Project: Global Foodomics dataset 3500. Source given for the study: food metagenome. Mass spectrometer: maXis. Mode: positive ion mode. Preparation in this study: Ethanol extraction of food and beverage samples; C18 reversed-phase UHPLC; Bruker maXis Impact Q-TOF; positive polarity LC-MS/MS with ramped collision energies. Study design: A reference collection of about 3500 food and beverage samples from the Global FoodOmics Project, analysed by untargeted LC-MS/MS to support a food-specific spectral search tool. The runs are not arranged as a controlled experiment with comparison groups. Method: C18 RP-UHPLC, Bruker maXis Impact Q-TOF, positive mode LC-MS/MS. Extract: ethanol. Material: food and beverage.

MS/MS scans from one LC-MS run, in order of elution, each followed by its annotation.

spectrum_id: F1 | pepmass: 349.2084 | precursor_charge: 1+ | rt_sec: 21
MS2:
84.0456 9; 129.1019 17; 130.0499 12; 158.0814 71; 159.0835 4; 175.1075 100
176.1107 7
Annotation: The ion is C14H29N4O6+. Likely class: Carboxylic acids and derivatives. (p = 1.00).
Peaks:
- 175.1075: C7H15N2O3+
- 158.0814: C7H12NO3+
- 130.0499: C5H8NO3+
- 129.1019: C6H13N2O+

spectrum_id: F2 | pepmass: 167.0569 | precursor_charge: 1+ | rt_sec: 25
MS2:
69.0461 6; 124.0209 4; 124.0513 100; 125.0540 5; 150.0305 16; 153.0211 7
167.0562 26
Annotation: Likely formula C6H6N4O2 ([M+H]+, ion C6H7N4O2+). (p = 0.97).
Structure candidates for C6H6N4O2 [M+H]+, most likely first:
- 7-methylxanthine, Cn1cnc2nc(O)nc(O)c21 (0.12)
- Cn1c(O)nc(O)c2ncnc1-2 (in silico) (0.05)
- something else (0.83)
Peaks:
- 167.0562: C6H7N4O2+ precursor
- 150.0305: C6H4N3O2+
- 124.0513: C5H6N3O+

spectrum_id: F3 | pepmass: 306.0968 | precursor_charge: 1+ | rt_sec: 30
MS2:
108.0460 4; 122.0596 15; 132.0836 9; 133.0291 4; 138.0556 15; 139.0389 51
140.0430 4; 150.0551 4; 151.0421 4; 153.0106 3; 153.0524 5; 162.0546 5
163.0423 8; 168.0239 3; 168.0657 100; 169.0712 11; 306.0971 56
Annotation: Likely formula C15H15NO6 ([M+H]+, ion C15H16NO6+). (p = 0.95).
Structure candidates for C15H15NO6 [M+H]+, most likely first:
- Nc1c(O)cc(C2Oc3cc(O)cc(O)c3CC2O)cc1O (0.15)
- Nc1cc(C2Oc3cc(O)cc(O)c3CC2O)cc(O)c1O (in silico) (0.04)
- something else (0.81)
Peaks:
- 306.0971: C15H16NO6+ precursor
- 168.0657: C8H10NO3+
- 162.0546: C9H8NO2+
- 139.0389: C7H7O3+
- 138.0556: C7H8NO2+
- 122.0596: C7H8NO+

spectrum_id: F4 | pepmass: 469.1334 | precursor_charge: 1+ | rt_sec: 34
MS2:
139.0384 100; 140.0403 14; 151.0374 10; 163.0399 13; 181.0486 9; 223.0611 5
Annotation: The ion is C21H25O12+. Likely class: Flavonoids. (p = 0.99).
Peaks:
- 223.0611: C11H11O5+
- 163.0399: C9H7O3+
- 139.0384: C7H7O3+

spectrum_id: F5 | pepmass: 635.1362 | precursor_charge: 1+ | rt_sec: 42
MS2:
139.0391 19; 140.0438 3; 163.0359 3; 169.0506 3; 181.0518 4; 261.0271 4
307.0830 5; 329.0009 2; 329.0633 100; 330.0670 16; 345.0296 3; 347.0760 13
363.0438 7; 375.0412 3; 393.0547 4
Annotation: The ion is C30H28NaO14+. Likely class: Flavonoids. (p = 1.00).
Peaks:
- 347.0760: C17H15O8+
- 329.0633: C15H14NaO7+
- 139.0391: C7H7O3+

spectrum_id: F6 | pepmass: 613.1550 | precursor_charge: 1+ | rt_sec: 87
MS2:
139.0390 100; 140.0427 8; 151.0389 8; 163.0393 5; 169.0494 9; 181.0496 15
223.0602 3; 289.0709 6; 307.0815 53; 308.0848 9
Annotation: The ion is C30H29O14+. Likely class: Flavonoids. (p = 1.00).
Peaks:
- 307.0815: C15H15O7+
- 289.0709: C15H13O6+
- 181.0496: C9H9O4+
- 169.0494: C8H9O4+
- 163.0393: C9H7O3+
- 151.0389: C8H7O3+
- 139.0390: C7H7O3+

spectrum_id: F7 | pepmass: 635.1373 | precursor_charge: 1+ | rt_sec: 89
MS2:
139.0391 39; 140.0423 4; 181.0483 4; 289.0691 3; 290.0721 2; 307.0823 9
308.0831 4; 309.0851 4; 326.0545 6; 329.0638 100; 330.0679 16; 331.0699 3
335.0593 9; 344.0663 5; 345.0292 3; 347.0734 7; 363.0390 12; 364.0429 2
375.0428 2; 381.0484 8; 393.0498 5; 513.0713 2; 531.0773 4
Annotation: The ion is C30H28NaO14+. Likely class: Flavonoids. (p = 1.00).
Peaks:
- 347.0734: C15H16NaO8+
- 335.0593: C10H16NaO11+
- 329.0638: C15H14NaO7+
- 307.0823: C15H15O7+
- 139.0391: C7H7O3+

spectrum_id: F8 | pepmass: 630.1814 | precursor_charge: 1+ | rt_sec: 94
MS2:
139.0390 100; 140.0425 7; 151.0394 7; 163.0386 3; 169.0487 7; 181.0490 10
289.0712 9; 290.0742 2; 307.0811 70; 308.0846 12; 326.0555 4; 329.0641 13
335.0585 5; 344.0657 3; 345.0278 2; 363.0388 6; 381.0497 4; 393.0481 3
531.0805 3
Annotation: The ion is C30H32NO14+. Likely class: Flavonoids. (p = 0.94).
Peaks:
- 307.0811: C15H15O7+
- 289.0712: C15H13O6+
- 181.0490: C9H9O4+
- 151.0394: C8H7O3+
- 139.0390: C7H7O3+

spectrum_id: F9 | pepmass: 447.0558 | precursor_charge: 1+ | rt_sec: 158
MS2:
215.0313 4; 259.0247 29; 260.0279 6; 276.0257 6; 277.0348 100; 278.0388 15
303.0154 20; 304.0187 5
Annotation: The ion is C20H15O12+. Likely class: Tannins. (p = 0.91).
Peaks:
- 277.0348: C13H9O7+
- 259.0247: C13H7O6+

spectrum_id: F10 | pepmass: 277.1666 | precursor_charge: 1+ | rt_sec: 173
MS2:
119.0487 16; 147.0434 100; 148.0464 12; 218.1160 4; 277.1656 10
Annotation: Coumaroyl agmatine, NC(N)=NCCCCNC(=O)C=Cc1ccc(O)cc1 or a close isomer (C14H20N4O2, [M+H]+). Likely class: Cinnamic acids and derivatives. (p = 1.00).
Structure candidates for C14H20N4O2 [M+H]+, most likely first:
- Coumaroyl agmatine, NC(N)=NCCCCNC(=O)C=Cc1ccc(O)cc1 (0.41)
- something else (0.59)
Peaks:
- 277.1656: C14H21N4O2+ precursor
- 147.0434: C9H7O2+
- 119.0487: C8H7O+

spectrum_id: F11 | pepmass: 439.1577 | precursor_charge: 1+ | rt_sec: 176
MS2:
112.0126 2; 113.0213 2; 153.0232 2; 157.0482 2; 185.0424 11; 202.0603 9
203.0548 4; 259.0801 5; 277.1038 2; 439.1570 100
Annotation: Likely formula C19H28O10 ([M+Na]+, ion C19H28NaO10+). (p = 0.95).
Structure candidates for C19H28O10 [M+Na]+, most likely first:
- COc1cc(C=CCO)ccc1OC(CO)COC1OC(CO)C(O)C(O)C1O (0.32)
- something else (0.68)
Peaks:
- 439.1570: C19H28NaO10+ precursor
- 259.0801: C9H16NaO7+
- 203.0548: C8H11O6+
- 202.0603: C10H11NaO3+•
- 185.0424: C6H10NaO5+
- 157.0482: C5H10NaO4+
- 113.0213: C3H6NaO3+

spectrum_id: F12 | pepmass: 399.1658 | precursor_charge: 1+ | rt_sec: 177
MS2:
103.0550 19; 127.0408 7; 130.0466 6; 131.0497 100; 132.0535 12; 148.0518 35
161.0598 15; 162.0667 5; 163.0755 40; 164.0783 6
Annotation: Likely formula C19H26O9 ([M+H]+, ion C19H27O9+). (p = 0.93).
Peaks:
- 163.0755: C10H11O2+
- 161.0598: C10H9O2+
- 148.0518: C9H8O2+•
- 131.0497: C9H7O+
- 103.0550: C8H7+
